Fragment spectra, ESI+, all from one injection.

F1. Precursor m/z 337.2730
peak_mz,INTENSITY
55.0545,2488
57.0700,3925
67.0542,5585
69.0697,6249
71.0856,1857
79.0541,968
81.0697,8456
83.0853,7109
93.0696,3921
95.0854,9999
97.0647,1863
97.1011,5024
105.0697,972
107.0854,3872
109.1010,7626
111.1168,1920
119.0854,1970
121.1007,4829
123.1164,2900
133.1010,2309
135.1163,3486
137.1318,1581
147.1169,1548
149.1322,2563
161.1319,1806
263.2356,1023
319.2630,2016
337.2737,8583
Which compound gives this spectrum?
Ion formula C21H37O3+; adduct and structure open. (p = 1.00). RT = 0.2 min.
Assigned peaks: 55.0545: C4H7+ | 57.0700: C4H9+ | 67.0542: C5H7+ | 69.0697: C5H9+ | 71.0856: C5H11+ | 79.0541: C6H7+ | 81.0697: C6H9+ | 83.0853: C6H11+ | 93.0696: C7H9+ | 95.0854: C7H11+ | 97.0647: C6H9O+ | 97.1011: C7H13+ | 105.0697: C8H9+ | 107.0854: C8H11+ | 109.1010: C8H13+ | 111.1168: C8H15+ | 119.0854: C9H11+ | 121.1007: C9H13+ | 123.1164: C9H15+ | 133.1010: C10H13+ | 135.1163: C10H15+ | 137.1318: C10H17+ | 147.1169: C11H15+ | 149.1322: C11H17+ | 161.1319: C12H17+ | 263.2356: C18H31O+ | 319.2630: C21H35O2+ | 337.2737: C21H37O3+ precursor

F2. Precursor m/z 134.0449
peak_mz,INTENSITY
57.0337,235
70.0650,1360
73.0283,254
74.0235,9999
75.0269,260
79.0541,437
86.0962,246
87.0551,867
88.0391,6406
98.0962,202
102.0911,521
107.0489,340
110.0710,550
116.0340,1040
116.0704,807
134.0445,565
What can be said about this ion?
Aspartic acid, NC(CC(=O)O)C(=O)O; C4H7NO4, [M+H]+. No standard was run. Likely class: Carboxylic acids and derivatives. (p = 0.95). RT = 0.2 min.
Assigned peaks: 74.0235: C2H4NO2+ | 88.0391: C3H6NO2+ | 116.0340: C4H6NO3+ | 134.0445: C4H8NO4+ precursor
Candidates for C4H7NO4 [M+H]+, with the chance of each: 95% Aspartic acid, NC(CC(=O)O)C(=O)O | 5% none of these

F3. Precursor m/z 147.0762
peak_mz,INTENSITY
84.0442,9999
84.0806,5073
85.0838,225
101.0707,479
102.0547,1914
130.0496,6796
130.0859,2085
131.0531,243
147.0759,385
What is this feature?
Putatively Glutamine (C5H10N2O3, [M+H]+): NC(=O)CCC(N)C(=O)O A positional isomer or stereoisomer could give the same spectrum. Belongs to Organic acids and derivatives > Carboxylic acids and derivatives. RT = 0.3 min.
Assigned peaks: 84.0442: C4H6NO+ | 101.0707: C4H9N2O+ | 102.0547: C4H8NO2+ | 130.0496: C5H8NO3+ | 147.0759: C5H11N2O3+ precursor

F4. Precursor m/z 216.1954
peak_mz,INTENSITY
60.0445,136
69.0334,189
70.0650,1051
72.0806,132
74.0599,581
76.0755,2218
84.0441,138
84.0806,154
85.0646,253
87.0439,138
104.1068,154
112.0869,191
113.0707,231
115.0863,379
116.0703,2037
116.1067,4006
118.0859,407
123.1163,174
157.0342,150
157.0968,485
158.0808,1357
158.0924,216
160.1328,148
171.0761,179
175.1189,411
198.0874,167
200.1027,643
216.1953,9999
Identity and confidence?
C12H26NO2+; most likely C12H25NO2 as [M+H]+. No structure assigned. (p = 0.96). RT = 0.3 min.
Assigned peaks: 69.0334: C4H5O+ | 70.0650: C4H8N+ | 74.0599: C3H8NO+ | 76.0755: C3H10NO+ | 85.0646: C5H9O+ | 116.0703: C5H10NO2+ | 116.1067: C6H14NO+ | 118.0859: C5H12NO2+ | 123.1163: C9H15+ | 216.1953: C12H26NO2+ precursor
Candidates for C12H25NO2 [M+H]+, with the chance of each: 11% 1-(2-hydroxypropyl)-2,2,6,6-tetramethylpiperidin-4-ol, CC(O)CN1C(C)(C)CC(O)CC1(C)C | 8% 1-(3-hydroxypropyl)-2,2,6,6-tetramethylpiperidin-4-ol, CC1(C)CC(O)CC(C)(C)N1CCCO (in silico) | 81% none of these

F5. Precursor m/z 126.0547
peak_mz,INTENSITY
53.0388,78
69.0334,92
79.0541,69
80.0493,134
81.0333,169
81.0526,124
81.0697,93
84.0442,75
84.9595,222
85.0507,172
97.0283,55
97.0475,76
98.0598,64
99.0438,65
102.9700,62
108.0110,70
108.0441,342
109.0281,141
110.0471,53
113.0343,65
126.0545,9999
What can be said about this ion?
Ion formula C6H8NO2+; adduct and structure open. May be an in-source fragment. (p = 1.00). RT = 0.3 min.
Assigned peaks: 53.0388: C4H5+ | 69.0334: C4H5O+ | 80.0493: C5H6N+ | 81.0333: C5H5O+ | 84.0442: C4H6NO+ | 97.0283: C5H5O2+ | 98.0598: C5H8NO+ | 99.0438: C5H7O2+ | 108.0441: C6H6NO+ | 109.0281: C6H5O2+ | 126.0545: C6H8NO2+ precursor

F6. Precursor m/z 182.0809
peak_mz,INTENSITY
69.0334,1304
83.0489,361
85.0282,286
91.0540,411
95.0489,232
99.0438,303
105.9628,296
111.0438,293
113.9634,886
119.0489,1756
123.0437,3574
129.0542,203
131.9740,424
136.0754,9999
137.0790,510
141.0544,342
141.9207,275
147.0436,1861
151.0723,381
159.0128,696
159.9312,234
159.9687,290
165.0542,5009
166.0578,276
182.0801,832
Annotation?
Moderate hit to Tyrosine, NC(Cc1ccc(O)cc1)C(=O)O; C9H11NO3 as [M+H]+. The formula is firmer than the structure. (Carboxylic acids and derivatives). RT = 0.3 min.
Assigned peaks: 91.0540: C7H7+ | 95.0489: C6H7O+ | 119.0489: C8H7O+ | 123.0437: C7H7O2+ | 136.0754: C8H10NO+ | 147.0436: C9H7O2+ | 165.0542: C9H9O3+ | 182.0801: C9H12NO3+ precursor

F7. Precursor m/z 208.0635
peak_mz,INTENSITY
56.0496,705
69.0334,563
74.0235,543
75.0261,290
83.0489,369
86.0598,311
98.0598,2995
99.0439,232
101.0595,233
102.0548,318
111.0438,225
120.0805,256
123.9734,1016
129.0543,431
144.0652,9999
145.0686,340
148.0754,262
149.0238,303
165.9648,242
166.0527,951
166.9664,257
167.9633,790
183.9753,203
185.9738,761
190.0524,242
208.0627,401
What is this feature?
C7H14NO4S+; most likely C7H13NO4S as [M+H]+. No structure assigned. Likely class: Carboxylic acids and derivatives. (p = 0.98). RT = 0.3 min.
Assigned peaks: 56.0496: C3H6N+ | 69.0334: C4H5O+ | 74.0235: C2H4NO2+ | 98.0598: C5H8NO+ | 129.0543: C6H9O3+ | 144.0652: C6H10NO3+ | 166.0527: C5H12NO3S+ | 208.0627: C7H14NO4S+ precursor
Candidates for C7H13NO4S [M+H]+, with the chance of each: 46% N-Acetylmethionine sulfoxide, CC(=O)NC(CCS(C)=O)C(=O)O | 54% none of these

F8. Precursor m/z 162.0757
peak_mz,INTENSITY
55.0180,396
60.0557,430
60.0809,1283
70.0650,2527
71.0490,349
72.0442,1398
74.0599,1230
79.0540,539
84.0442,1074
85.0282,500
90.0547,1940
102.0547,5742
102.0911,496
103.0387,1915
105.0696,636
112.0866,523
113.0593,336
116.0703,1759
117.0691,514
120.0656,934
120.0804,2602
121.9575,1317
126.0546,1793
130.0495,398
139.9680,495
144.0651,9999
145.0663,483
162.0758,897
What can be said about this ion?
C6H12NO4+; most likely C6H11NO4 as [M+H]+. No structure assigned. (p = 0.89). RT = 0.4 min.
Assigned peaks: 60.0809: C3H10N+ | 70.0650: C4H8N+ | 72.0442: C3H6NO+ | 74.0599: C3H8NO+ | 84.0442: C4H6NO+ | 85.0282: C4H5O2+ | 90.0547: C3H8NO2+ | 102.0547: C4H8NO2+ | 103.0387: C4H7O3+ | 116.0703: C5H10NO2+ | 120.0656: C4H10NO3+ | 126.0546: C6H8NO2+ | 144.0651: C6H10NO3+ | 162.0758: C6H12NO4+ precursor

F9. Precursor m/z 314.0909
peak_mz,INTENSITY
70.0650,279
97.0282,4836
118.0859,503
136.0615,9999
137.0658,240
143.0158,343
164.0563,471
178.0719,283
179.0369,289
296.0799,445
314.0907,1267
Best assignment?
C11H15N5O4S, [M+H]+: 5'-Deoxy-5'-(methylsulfinyl)adenosine or an isomer (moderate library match). CS(=O)CC1OC(n2cnc3c(N)ncnc32)C(O)C1O. Class: Nucleosides, nucleotides, and analogues / 5'-deoxyribonucleosides. RT = 0.4 min.
Assigned peaks: 70.0650: C4H8N+ | 97.0282: C5H5O2+ | 136.0615: C5H6N5+ | 143.0158: C6H7O2S+ | 164.0563: C6H6N5O+ | 178.0719: C7H8N5O+ | 314.0907: C11H16N5O4S+ precursor

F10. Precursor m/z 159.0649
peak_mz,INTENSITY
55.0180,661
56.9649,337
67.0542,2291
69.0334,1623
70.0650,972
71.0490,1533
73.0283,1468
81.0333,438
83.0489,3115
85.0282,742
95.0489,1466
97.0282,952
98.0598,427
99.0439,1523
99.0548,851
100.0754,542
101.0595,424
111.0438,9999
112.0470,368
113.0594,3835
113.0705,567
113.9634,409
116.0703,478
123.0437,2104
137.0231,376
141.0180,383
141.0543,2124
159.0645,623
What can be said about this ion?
Ion formula C7H11O4+; adduct and structure open. (p = 1.00). RT = 0.4 min.
Assigned peaks: 55.0180: C3H3O+ | 67.0542: C5H7+ | 69.0334: C4H5O+ | 71.0490: C4H7O+ | 73.0283: C3H5O2+ | 81.0333: C5H5O+ | 83.0489: C5H7O+ | 85.0282: C4H5O2+ | 95.0489: C6H7O+ | 97.0282: C5H5O2+ | 99.0439: C5H7O2+ | 101.0595: C5H9O2+ | 111.0438: C6H7O2+ | 113.0594: C6H9O2+ | 123.0437: C7H7O2+ | 141.0543: C7H9O3+ | 159.0645: C7H11O4+ precursor

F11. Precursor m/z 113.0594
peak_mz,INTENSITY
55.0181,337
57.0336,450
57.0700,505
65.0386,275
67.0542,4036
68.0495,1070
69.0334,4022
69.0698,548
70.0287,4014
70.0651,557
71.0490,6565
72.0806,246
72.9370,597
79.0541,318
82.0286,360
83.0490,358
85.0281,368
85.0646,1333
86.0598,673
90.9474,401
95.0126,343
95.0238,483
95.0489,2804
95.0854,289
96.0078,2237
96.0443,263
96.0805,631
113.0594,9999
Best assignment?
Ion formula C6H9O2+; adduct and structure open. (p = 1.00). RT = 0.4 min.
Assigned peaks: 55.0181: C3H3O+ | 57.0336: C3H5O+ | 57.0700: C4H9+ | 65.0386: C5H5+ | 67.0542: C5H7+ | 69.0334: C4H5O+ | 69.0698: C5H9+ | 71.0490: C4H7O+ | 83.0490: C5H7O+ | 85.0281: C4H5O2+ | 85.0646: C5H9O+ | 95.0489: C6H7O+ | 113.0594: C6H9O2+ precursor
Candidates for C6H10O3 [M+H-H2O]+, with the chance of each: 14% (Hydroxyethyl)methacrylate, C=C(C)C(=O)OCCO | 86% none of these

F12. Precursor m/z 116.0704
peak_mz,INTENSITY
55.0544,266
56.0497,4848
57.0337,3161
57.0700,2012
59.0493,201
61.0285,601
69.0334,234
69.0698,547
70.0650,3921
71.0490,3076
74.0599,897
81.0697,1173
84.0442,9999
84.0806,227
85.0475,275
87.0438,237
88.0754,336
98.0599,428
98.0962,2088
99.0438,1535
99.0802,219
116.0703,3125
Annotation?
Ion formula C5H10NO2+; adduct and structure open. (p = 1.00). RT = 0.4 min.
Assigned peaks: 56.0497: C3H6N+ | 57.0337: C3H5O+ | 57.0700: C4H9+ | 61.0285: C2H5O2+ | 70.0650: C4H8N+ | 71.0490: C4H7O+ | 74.0599: C3H8NO+ | 84.0442: C4H6NO+ | 98.0599: C5H8NO+ | 99.0438: C5H7O2+ | 116.0703: C5H10NO2+ precursor

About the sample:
Instrument: Q Exactive
Study design: Nearly 200 Alternaria isolates from a citizen-science soil collection were cultured in duplicate on Cheerios solid medium and extracted with ethyl acetate. LC-MS/MS profiling was used to assess chemical feature and scaffold diversity across ITS-based clades.
Run type: pooled QC
Method: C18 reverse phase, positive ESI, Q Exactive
Dataset: Chemical and Genetic Fungal Diversity
Keywords: LCMS, ALTERNARIA
Accession: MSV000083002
